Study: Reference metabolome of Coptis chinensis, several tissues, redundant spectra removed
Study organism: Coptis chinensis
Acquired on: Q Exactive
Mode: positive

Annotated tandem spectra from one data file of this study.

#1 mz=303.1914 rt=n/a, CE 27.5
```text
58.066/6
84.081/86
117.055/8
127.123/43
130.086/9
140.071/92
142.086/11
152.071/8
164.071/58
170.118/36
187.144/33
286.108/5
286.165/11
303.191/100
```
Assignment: Likely formula C14H26N2O5 ([M+H]+, ion C14H27N2O5+). (p = 0.77).
Annotated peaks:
- 58.066: C3H8N+
- 84.081: C5H10N+
- 117.055: C5H9O3+
- 127.123: C7H15N2+
- 130.086: C6H12NO2+
- 140.071: C7H10NO2+
- 142.086: C7H12NO2+
- 152.071: C8H10NO2+
- 164.071: C9H10NO2+
- 170.118: C9H16NO2+
- 187.144: C9H19N2O2+
- 286.165: C14H24NO5+ (NH3 lost)
- 303.191: C14H27N2O5+ (precursor)

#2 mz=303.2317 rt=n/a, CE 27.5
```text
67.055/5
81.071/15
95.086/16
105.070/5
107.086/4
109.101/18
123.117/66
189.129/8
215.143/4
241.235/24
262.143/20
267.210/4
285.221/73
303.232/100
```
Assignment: The ion is C20H31O2+. (p = 1.00).
Annotated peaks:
- 67.055: C5H7+
- 81.071: C6H9+
- 95.086: C7H11+
- 105.070: C8H9+
- 107.086: C8H11+
- 109.101: C8H13+
- 123.117: C9H15+
- 215.143: C15H19O+ (C5H12O lost)
- 285.221: C20H29O+ (H2O lost)
- 303.232: C20H31O2+ (precursor)

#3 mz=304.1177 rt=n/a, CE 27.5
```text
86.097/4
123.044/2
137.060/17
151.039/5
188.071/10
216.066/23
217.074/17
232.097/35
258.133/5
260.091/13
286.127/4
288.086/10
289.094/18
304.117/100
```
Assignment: Best ion formula, uncertain: C16H18NO5+. (p = 0.64).
Annotated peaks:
- 86.097: C5H12N+
- 123.044: C7H7O2+
- 137.060: C8H9O2+
- 151.039: C8H7O3+
- 188.071: C11H10NO2+
- 216.066: C12H10NO3+ (C4H8O2 lost)
- 217.074: C12H11NO3+•
- 232.097: C13H14NO3+ (C3H4O2 lost)
- 260.091: C14H14NO4+ (C2H4O lost)
- 288.086: C15H14NO5+ (CH4 lost)
- 289.094: C15H15NO5+•
- 304.117: C16H18NO5+ (precursor)

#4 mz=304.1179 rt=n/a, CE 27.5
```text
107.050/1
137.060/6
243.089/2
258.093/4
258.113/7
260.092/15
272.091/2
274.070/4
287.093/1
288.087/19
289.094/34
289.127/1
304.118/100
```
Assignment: Likely formula C16H17NO5 ([M+H]+, ion C16H18NO5+). (p = 0.72).
Annotated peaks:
- 137.060: C8H9O2+
- 258.113: C15H16NO3+ (CH2O2 lost)
- 260.092: C14H14NO4+ (C2H4O lost)
- 272.091: C15H14NO4+ (CH4O lost)
- 288.087: C15H14NO5+ (CH4 lost)
- 289.094: C15H15NO5+•
- 304.118: C16H18NO5+ (precursor)

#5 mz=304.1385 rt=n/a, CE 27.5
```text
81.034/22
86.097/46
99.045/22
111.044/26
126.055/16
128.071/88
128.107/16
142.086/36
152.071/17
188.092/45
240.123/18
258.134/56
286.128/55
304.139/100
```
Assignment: Best ion formula, uncertain: C13H22NO7+. (p = 0.87).
Annotated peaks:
- 81.034: C5H5O+
- 86.097: C5H12N+
- 99.045: C5H7O2+
- 111.044: C6H7O2+
- 126.055: C6H8NO2+
- 128.071: C6H10NO2+
- 128.107: C7H14NO+
- 142.086: C7H12NO2+
- 152.071: C8H10NO2+
- 188.092: C8H14NO4+
- 240.123: C12H18NO4+ (CH2O2 + H2O lost)
- 258.134: C12H20NO5+ (CH2O2 lost)
- 286.128: C13H20NO6+ (H2O lost)
- 304.139: C13H22NO7+ (precursor)

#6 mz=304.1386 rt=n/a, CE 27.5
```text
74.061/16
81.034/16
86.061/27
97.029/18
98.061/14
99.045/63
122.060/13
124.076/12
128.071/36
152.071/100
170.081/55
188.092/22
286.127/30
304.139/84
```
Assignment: Best ion formula, uncertain: C13H22NO7+. (p = 0.88).
Annotated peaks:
- 74.061: C3H8NO+
- 81.034: C5H5O+
- 86.061: C4H8NO+
- 97.029: C5H5O2+
- 98.061: C5H8NO+
- 99.045: C5H7O2+
- 122.060: C7H8NO+
- 124.076: C7H10NO+
- 128.071: C6H10NO2+
- 152.071: C8H10NO2+
- 170.081: C8H12NO3+
- 188.092: C8H14NO4+
- 304.139: C13H22NO7+ (precursor)

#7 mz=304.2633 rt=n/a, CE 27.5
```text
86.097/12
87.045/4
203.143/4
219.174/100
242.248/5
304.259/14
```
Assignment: Likely formula C20H33NO ([M+H]+, ion C20H34NO+). (p = 0.98).
Possible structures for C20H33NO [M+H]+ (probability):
- 0.39 2,6-ditert-butyl-4-(piperidin-1-ylmethyl)phenol, CC(C)(C)c1cc(CN2CCCCC2)cc(C(C)(C)C)c1O
- 0.04 2,6-ditert-butyl-4-[(cyclopentylamino)methyl]phenol, CC(C)(C)c1cc(CNC2CCCC2)cc(C(C)(C)C)c1O
- 0.57 none of these
Annotated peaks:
- 86.097: C5H12N+
- 203.143: C14H19O+
- 219.174: C15H23O+ (C5H11N lost)

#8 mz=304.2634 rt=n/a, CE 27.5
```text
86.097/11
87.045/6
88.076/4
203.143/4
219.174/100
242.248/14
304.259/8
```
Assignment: Likely formula C20H33NO ([M+H]+, ion C20H34NO+). (p = 0.96).
Possible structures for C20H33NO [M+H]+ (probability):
- 0.39 2,6-ditert-butyl-4-(piperidin-1-ylmethyl)phenol, CC(C)(C)c1cc(CN2CCCCC2)cc(C(C)(C)C)c1O
- 0.04 2,6-ditert-butyl-4-[(cyclopentylamino)methyl]phenol, CC(C)(C)c1cc(CNC2CCCC2)cc(C(C)(C)C)c1O
- 0.57 none of these
Annotated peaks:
- 86.097: C5H12N+
- 88.076: C4H10NO+
- 203.143: C14H19O+
- 219.174: C15H23O+ (C5H11N lost)

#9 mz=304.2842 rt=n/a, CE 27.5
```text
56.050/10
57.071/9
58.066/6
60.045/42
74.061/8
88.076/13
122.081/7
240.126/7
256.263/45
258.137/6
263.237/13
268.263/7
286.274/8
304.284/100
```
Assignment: The ion is C17H38NO3+. (p = 0.97).
Possible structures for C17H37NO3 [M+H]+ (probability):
- 0.47 N,N-bis(2-hydroxyethyl)tridecan-1-amine oxide, CCCCCCCCCCCCC[N+]([O-])(CCO)CCO
- 0.03 CC(C)CCCCCCCCCC[N+]([O-])(CCO)CCO (in silico)
- 0.50 none of these
Annotated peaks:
- 56.050: C3H6N+
- 57.071: C4H9+
- 58.066: C3H8N+
- 60.045: C2H6NO+
- 74.061: C3H8NO+
- 88.076: C4H10NO+
- 122.081: C4H12NO3+
- 256.263: C16H34NO+ (CH4O2 lost)
- 268.263: C17H34NO+ (2 H2O lost)
- 286.274: C17H36NO2+ (H2O lost)
- 304.284: C17H38NO3+ (precursor)

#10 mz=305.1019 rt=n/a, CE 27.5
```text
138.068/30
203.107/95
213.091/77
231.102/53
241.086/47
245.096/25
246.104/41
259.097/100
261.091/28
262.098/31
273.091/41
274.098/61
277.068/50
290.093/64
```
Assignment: The ion is C16H17O6+. (p = 0.97).
Possible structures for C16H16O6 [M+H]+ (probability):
- 0.15 Photinide B, COc1cccc2c1C(=O)C(=C(CO)C1OC(=O)CC1C)O2
- 0.85 none of these
Annotated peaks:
- 138.068: C8H10O2+•
- 203.107: C13H15O2+
- 213.091: C14H13O2+ (C2H4O4 lost)
- 231.102: C14H15O3+ (C2H2O3 lost)
- 241.086: C15H13O3+ (CH2O2 + H2O lost)
- 259.097: C15H15O4+ (CH2O2 lost)

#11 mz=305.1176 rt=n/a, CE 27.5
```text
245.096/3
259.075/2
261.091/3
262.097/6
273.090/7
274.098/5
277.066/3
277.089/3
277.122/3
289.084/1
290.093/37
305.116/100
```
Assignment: The ion is C20H17O3+. (p = 0.99).
Annotated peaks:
- 245.096: C18H13O+ (C2H4O2 lost)
- 259.075: C18H11O2+ (C2H6O lost)
- 261.091: C18H13O2+ (C2H4O lost)
- 273.090: C19H13O2+ (CH4O lost)
- 274.098: C19H14O2+•
- 277.122: C19H17O2+ (CO lost)
- 290.093: C19H14O3+•
- 305.116: C20H17O3+ (precursor)

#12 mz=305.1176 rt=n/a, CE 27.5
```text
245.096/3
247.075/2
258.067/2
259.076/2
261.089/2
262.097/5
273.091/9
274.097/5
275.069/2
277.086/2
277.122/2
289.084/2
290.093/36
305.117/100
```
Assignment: The ion is C20H17O3+. (p = 0.99).
Annotated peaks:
- 245.096: C18H13O+ (C2H4O2 lost)
- 247.075: C17H11O2+ (C3H6O lost)
- 259.076: C18H11O2+ (C2H6O lost)
- 273.091: C19H13O2+ (CH4O lost)
- 277.086: C18H13O3+ (C2H4 lost)
- 277.122: C19H17O2+ (CO lost)
- 290.093: C19H14O3+•
- 305.117: C20H17O3+ (precursor)

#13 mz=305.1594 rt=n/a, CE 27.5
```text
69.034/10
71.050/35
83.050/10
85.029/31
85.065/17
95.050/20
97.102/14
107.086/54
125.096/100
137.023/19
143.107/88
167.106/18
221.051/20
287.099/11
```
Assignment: The ion is C14H25O7+. (p = 1.00).
Annotated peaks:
- 69.034: C4H5O+
- 71.050: C4H7O+
- 83.050: C5H7O+
- 85.029: C4H5O2+
- 85.065: C5H9O+
- 95.050: C6H7O+
- 97.102: C7H13+
- 107.086: C8H11+
- 125.096: C8H13O+
- 137.023: C7H5O3+
- 143.107: C8H15O2+
- 167.106: C10H15O2+

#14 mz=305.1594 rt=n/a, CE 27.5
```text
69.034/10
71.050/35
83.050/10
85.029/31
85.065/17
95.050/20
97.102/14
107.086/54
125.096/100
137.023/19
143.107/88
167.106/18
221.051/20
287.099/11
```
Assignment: The ion is C14H25O7+. (p = 1.00).
Annotated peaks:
- 69.034: C4H5O+
- 71.050: C4H7O+
- 83.050: C5H7O+
- 85.029: C4H5O2+
- 85.065: C5H9O+
- 95.050: C6H7O+
- 97.102: C7H13+
- 107.086: C8H11+
- 125.096: C8H13O+
- 137.023: C7H5O3+
- 143.107: C8H15O2+
- 167.106: C10H15O2+

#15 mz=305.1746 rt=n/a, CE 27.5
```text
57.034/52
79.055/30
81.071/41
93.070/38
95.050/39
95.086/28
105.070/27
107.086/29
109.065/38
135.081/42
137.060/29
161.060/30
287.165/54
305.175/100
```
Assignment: The ion is C18H25O4+. (p = 1.00).
Annotated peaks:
- 57.034: C3H5O+
- 79.055: C6H7+
- 81.071: C6H9+
- 93.070: C7H9+
- 95.050: C6H7O+
- 95.086: C7H11+
- 105.070: C8H9+
- 107.086: C8H11+
- 109.065: C7H9O+
- 135.081: C9H11O+
- 137.060: C8H9O2+
- 161.060: C10H9O2+
- 287.165: C18H23O3+ (H2O lost)
- 305.175: C18H25O4+ (precursor)

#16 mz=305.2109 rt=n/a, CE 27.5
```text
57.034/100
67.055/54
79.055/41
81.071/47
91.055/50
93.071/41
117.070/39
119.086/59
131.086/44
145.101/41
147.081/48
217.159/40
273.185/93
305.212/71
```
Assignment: The ion is C19H29O3+. (p = 1.00).
Annotated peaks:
- 57.034: C3H5O+
- 67.055: C5H7+
- 79.055: C6H7+
- 81.071: C6H9+
- 91.055: C7H7+
- 93.071: C7H9+
- 117.070: C9H9+
- 119.086: C9H11+
- 131.086: C10H11+
- 145.101: C11H13+
- 147.081: C10H11O+
- 217.159: C15H21O+ (C4H8O2 lost)
- 273.185: C18H25O2+ (CH4O lost)
- 305.212: C19H29O3+ (precursor)

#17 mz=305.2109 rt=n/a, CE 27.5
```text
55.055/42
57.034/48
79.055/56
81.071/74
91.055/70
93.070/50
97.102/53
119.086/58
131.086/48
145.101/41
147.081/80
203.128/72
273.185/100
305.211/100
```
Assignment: The ion is C19H29O3+. (p = 1.00).
Annotated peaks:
- 55.055: C4H7+
- 57.034: C3H5O+
- 79.055: C6H7+
- 81.071: C6H9+
- 91.055: C7H7+
- 93.070: C7H9+
- 97.102: C7H13+
- 119.086: C9H11+
- 131.086: C10H11+
- 145.101: C11H13+
- 147.081: C10H11O+
- 273.185: C18H25O2+ (CH4O lost)
- 305.211: C19H29O3+ (precursor)

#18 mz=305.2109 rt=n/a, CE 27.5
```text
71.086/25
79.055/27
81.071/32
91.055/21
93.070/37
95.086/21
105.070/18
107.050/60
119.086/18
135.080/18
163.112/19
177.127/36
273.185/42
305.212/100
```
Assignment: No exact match. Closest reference: FA 18:3;O2 ([M+H-H2O]+ 293.2111), shifted by +12.0000 (+C). Ion formula C19H29O3+. The scaffold is a hypothesis.
Annotated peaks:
- 71.086: C5H11+
- 79.055: C6H7+
- 81.071: C6H9+
- 91.055: C7H7+
- 93.070: C7H9+
- 95.086: C7H11+
- 105.070: C8H9+
- 107.050: C7H7O+
- 119.086: C9H11+
- 135.080: C9H11O+
- 163.112: C11H15O+
- 177.127: C12H17O+
- 305.212: C19H29O3+ (precursor)

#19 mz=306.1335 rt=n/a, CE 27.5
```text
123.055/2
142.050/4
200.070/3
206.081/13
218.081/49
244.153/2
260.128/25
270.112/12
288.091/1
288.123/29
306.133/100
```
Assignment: Likely formula C16H19NO5 ([M+H]+, ion C16H20NO5+). (p = 0.84).
Annotated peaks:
- 142.050: C6H8NO3+
- 200.070: C12H10NO2+
- 206.081: C11H12NO3+
- 218.081: C12H12NO3+ (C4H8O2 lost)
- 260.128: C15H18NO3+ (CH2O2 lost)
- 270.112: C16H16NO3+ (2 H2O lost)
- 288.123: C16H18NO4+ (H2O lost)
- 306.133: C16H20NO5+ (precursor)

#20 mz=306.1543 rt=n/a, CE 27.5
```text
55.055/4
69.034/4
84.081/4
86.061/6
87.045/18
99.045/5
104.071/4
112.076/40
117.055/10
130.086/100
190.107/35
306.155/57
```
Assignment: Likely formula C13H23NO7 ([M+H]+, ion C13H24NO7+). Likely class: Carboxylic acids and derivatives. (p = 0.78).
Possible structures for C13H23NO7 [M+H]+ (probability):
- 0.14 O=CC(=O)OCCCOCCOCCNCCCC(=O)O
- 0.11 CC1OCC(O)C(O)C1NC1C=C(CO)C(O)C(O)C1O
- 0.75 none of these
Annotated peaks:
- 55.055: C4H7+
- 86.061: C4H8NO+
- 87.045: C4H7O2+
- 99.045: C5H7O2+
- 112.076: C6H10NO+
- 117.055: C5H9O3+
- 130.086: C6H12NO2+
- 190.107: C8H16NO4+
- 306.155: C13H24NO7+ (precursor)

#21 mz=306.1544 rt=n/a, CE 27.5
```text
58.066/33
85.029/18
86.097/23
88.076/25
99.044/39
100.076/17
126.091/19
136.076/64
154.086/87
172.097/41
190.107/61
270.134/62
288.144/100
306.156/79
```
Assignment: Likely formula C13H23NO7 ([M+H]+, ion C13H24NO7+). (p = 0.96).
Annotated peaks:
- 58.066: C3H8N+
- 85.029: C4H5O2+
- 86.097: C5H12N+
- 88.076: C4H10NO+
- 99.044: C5H7O2+
- 100.076: C5H10NO+
- 126.091: C7H12NO+
- 136.076: C8H10NO+
- 154.086: C8H12NO2+
- 172.097: C8H14NO3+
- 190.107: C8H16NO4+
- 270.134: C13H20NO5+ (2 H2O lost)
- 288.144: C13H22NO6+ (H2O lost)
- 306.156: C13H24NO7+ (precursor)

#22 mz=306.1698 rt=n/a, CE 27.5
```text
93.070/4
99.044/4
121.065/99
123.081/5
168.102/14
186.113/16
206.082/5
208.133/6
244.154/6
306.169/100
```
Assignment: The ion is C17H24NO4+. (p = 0.99).
Annotated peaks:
- 93.070: C7H9+
- 99.044: C5H7O2+
- 121.065: C8H9O+
- 123.081: C8H11O+
- 168.102: C9H14NO2+
- 186.113: C9H16NO3+
- 206.082: C11H12NO3+
- 208.133: C12H18NO2+ (C5H6O2 lost)
- 306.169: C17H24NO4+ (precursor)

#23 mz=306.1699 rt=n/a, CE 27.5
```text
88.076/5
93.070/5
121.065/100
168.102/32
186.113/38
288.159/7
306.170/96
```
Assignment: The ion is C17H24NO4+. (p = 0.99).
Annotated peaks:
- 88.076: C4H10NO+
- 93.070: C7H9+
- 121.065: C8H9O+
- 168.102: C9H14NO2+
- 186.113: C9H16NO3+
- 288.159: C17H22NO3+ (H2O lost)
- 306.170: C17H24NO4+ (precursor)

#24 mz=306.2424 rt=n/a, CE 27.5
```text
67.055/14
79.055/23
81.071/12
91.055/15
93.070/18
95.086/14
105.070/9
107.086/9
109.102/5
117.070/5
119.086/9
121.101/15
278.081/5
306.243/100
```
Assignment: The ion is C19H32NO2+. (p = 0.99).
Annotated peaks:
- 67.055: C5H7+
- 79.055: C6H7+
- 81.071: C6H9+
- 91.055: C7H7+
- 93.070: C7H9+
- 95.086: C7H11+
- 105.070: C8H9+
- 107.086: C8H11+
- 109.102: C8H13+
- 117.070: C9H9+
- 119.086: C9H11+
- 121.101: C9H13+
- 306.243: C19H32NO2+ (precursor)

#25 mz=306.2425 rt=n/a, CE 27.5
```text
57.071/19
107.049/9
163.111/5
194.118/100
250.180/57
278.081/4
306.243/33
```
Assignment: The ion is C19H32NO2+. (p = 1.00).
Annotated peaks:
- 57.071: C4H9+
- 107.049: C7H7O+
- 163.111: C11H15O+
- 194.118: C11H16NO2+
- 250.180: C15H24NO2+ (C4H8 lost)
- 306.243: C19H32NO2+ (precursor)

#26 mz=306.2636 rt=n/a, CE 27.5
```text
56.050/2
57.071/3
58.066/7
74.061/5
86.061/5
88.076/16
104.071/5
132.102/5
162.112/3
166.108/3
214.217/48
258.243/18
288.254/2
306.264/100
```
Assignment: Best ion formula, uncertain: C16H36NO4+. (p = 0.89).
Annotated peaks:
- 56.050: C3H6N+
- 57.071: C4H9+
- 58.066: C3H8N+
- 74.061: C3H8NO+
- 86.061: C4H8NO+
- 88.076: C4H10NO+
- 104.071: C4H10NO2+
- 132.102: C6H14NO2+
- 162.112: C7H16NO3+
- 166.108: C6H16NO4+
- 214.217: C13H28NO+ (C3H8O3 lost)
- 258.243: C15H32NO2+ (CH4O2 lost)
- 306.264: C16H36NO4+ (precursor)

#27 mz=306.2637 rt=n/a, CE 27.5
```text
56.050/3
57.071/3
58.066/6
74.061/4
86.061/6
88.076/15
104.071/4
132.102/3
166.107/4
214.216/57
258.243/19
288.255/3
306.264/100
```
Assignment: Best ion formula, uncertain: C16H36NO4+. (p = 0.89).
Possible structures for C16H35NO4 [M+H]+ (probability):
- 0.09 3-[decyl(2,3-dihydroxypropyl)amino]propane-1,2-diol, CCCCCCCCCCN(CC(O)CO)CC(O)CO
- 0.06 CCCCCCCCCC[N+]([O-])(CCO)CCOCCO (in silico)
- 0.85 none of these
Annotated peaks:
- 56.050: C3H6N+
- 57.071: C4H9+
- 58.066: C3H8N+
- 74.061: C3H8NO+
- 86.061: C4H8NO+
- 88.076: C4H10NO+
- 104.071: C4H10NO2+
- 132.102: C6H14NO2+
- 166.107: C6H16NO4+
- 214.216: C13H28NO+ (C3H8O3 lost)
- 258.243: C15H32NO2+ (CH4O2 lost)
- 288.255: C16H34NO3+ (H2O lost)
- 306.264: C16H36NO4+ (precursor)

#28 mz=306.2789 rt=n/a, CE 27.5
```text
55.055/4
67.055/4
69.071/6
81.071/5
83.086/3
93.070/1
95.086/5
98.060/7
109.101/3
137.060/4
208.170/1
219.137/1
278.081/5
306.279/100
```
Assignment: The ion is C20H36NO+. (p = 0.99).
Possible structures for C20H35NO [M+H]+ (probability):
- 0.49 2-[(8Z,11Z)-heptadeca-8,11-dienyl]-4,5-dihydro-1,3-oxazole, CCCCCC=CCC=CCCCCCCCC1=NCCO1
- 0.51 none of these
Annotated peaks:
- 55.055: C4H7+
- 67.055: C5H7+
- 69.071: C5H9+
- 81.071: C6H9+
- 83.086: C6H11+
- 93.070: C7H9+
- 95.086: C7H11+
- 98.060: C5H8NO+
- 109.101: C8H13+
- 208.170: C13H22NO+ (C7H14 lost)
- 306.279: C20H36NO+ (precursor)

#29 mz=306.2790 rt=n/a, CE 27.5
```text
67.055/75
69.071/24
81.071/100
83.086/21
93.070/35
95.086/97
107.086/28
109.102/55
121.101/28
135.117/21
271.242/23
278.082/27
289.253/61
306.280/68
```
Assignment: The ion is C20H36NO+. (p = 0.99).
Annotated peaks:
- 67.055: C5H7+
- 69.071: C5H9+
- 81.071: C6H9+
- 83.086: C6H11+
- 93.070: C7H9+
- 95.086: C7H11+
- 107.086: C8H11+
- 109.102: C8H13+
- 121.101: C9H13+
- 135.117: C10H15+
- 271.242: C20H31+ (H2O + NH3 lost)
- 289.253: C20H33O+ (NH3 lost)
- 306.280: C20H36NO+ (precursor)

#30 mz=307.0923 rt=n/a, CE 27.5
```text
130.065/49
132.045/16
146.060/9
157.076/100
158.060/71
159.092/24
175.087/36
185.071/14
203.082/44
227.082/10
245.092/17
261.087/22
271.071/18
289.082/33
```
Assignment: Likely formula C14H14N2O6 ([M+H]+, ion C14H15N2O6+). (p = 0.96).
Annotated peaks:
- 130.065: C9H8N+
- 132.045: C8H6NO+
- 146.060: C9H8NO+
- 157.076: C10H9N2+
- 158.060: C10H8NO+
- 159.092: C10H11N2+
- 175.087: C10H11N2O+
- 185.071: C11H9N2O+
- 203.082: C11H11N2O2+
- 227.082: C13H11N2O2+ (CH4O4 lost)
- 245.092: C13H13N2O3+ (CH2O3 lost)
- 261.087: C13H13N2O4+ (CH2O2 lost)
- 271.071: C14H11N2O4+ (2 H2O lost)
- 289.082: C14H13N2O5+ (H2O lost)

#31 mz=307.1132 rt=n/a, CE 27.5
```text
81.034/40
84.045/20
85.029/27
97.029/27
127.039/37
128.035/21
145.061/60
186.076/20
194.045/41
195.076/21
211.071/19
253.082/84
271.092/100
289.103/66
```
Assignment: The ion is C11H19N2O8+. (p = 0.90).
Annotated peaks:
- 81.034: C5H5O+
- 84.045: C4H6NO+
- 85.029: C4H5O2+
- 97.029: C5H5O2+
- 127.039: C6H7O3+
- 128.035: C5H6NO3+
- 145.061: C5H9N2O3+
- 186.076: C8H12NO4+
- 194.045: C9H8NO4+
- 195.076: C9H11N2O3+
- 211.071: C9H11N2O4+ (C2H8O4 lost)
- 253.082: C11H13N2O5+ (3 H2O lost)
- 271.092: C11H15N2O6+ (2 H2O lost)
- 289.103: C11H17N2O7+ (H2O lost)

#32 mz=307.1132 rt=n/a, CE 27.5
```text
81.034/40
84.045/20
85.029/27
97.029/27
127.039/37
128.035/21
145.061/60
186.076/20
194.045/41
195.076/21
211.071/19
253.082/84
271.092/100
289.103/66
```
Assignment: The ion is C11H19N2O8+. (p = 0.90).
Annotated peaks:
- 81.034: C5H5O+
- 84.045: C4H6NO+
- 85.029: C4H5O2+
- 97.029: C5H5O2+
- 127.039: C6H7O3+
- 128.035: C5H6NO3+
- 145.061: C5H9N2O3+
- 186.076: C8H12NO4+
- 194.045: C9H8NO4+
- 195.076: C9H11N2O3+
- 211.071: C9H11N2O4+ (C2H8O4 lost)
- 253.082: C11H13N2O5+ (3 H2O lost)
- 271.092: C11H15N2O6+ (2 H2O lost)
- 289.103: C11H17N2O7+ (H2O lost)

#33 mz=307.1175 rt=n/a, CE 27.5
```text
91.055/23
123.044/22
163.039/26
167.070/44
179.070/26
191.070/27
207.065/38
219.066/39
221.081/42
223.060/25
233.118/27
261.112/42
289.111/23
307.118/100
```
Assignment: The ion is C16H19O6+. (p = 0.98).
Annotated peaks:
- 91.055: C7H7+
- 123.044: C7H7O2+
- 163.039: C9H7O3+
- 167.070: C9H11O3+
- 179.070: C10H11O3+
- 191.070: C11H11O3+
- 207.065: C11H11O4+
- 219.066: C12H11O4+ (C4H8O2 lost)
- 221.081: C12H13O4+ (C4H6O2 lost)
- 223.060: C11H11O5+ (C5H8O lost)
- 233.118: C14H17O3+ (C2H2O3 lost)
- 261.112: C15H17O4+ (CH2O2 lost)
- 307.118: C16H19O6+ (precursor)
